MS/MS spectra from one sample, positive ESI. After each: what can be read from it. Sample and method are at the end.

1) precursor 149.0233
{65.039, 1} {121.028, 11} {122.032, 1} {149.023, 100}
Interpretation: The ion is C8H5O3+. Confidence 0.99. Observed at 392 s.
Peak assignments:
149.023 = C8H5O3+ precursor
121.028 = C7H5O2+ (loss of CO)
65.039 = C5H5+ (loss of C3O3)

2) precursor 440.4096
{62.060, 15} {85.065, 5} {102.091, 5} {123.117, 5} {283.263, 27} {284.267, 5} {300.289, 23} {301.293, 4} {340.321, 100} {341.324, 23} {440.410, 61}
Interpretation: C27H54NO3+; most likely C27H53NO3 as [M+H]+. No structure assigned. Confidence 0.96. Observed at 393 s.
Peak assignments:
440.410 = C27H54NO3+ precursor
340.321 = C21H42NO2+
300.289 = C18H38NO2+
283.263 = C18H35O2+
123.117 = C9H15+
102.091 = C5H12NO+
85.065 = C5H9O+
62.060 = C2H8NO+
Candidates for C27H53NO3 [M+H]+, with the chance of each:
CCCCCCCCCCCCCCCC(=O)OCCN1C(C)(C)CC(O)CC1(C)C (in silico): 20%
something else: 80%

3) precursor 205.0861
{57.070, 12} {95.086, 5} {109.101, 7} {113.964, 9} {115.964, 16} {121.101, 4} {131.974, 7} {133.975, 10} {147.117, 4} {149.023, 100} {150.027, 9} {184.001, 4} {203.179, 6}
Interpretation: The ion is C12H13O3+. Confidence 0.97. Observed at 397 s.
Peak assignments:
149.023 = C8H5O3+ (loss of C4H8)
121.101 = C9H13+ (loss of C3O3)
57.070 = C4H9+
Candidates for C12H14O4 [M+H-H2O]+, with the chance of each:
Diethyl phthalate, CCOC(=O)c1ccccc1C(=O)OCC: 10%
Monobutyl phthalate, CCCCOC(=O)c1ccccc1C(=O)O: 3%
something else: 87%

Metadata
Organisms in the study include: Alternaria sp. CIGOM4, Penicillium echinulatum CONTIG4, Biatriospora sp. CIGOM2, Penicillium sp. CIGOM10
Acquired on: Q Exactive Plus
Material: rice culture organic extract
Project: CIGOM SELECTED 15 g 20210726 MASSIVE
Keywords: marine fungi, deep-sea sediments, metabolomics
MassIVE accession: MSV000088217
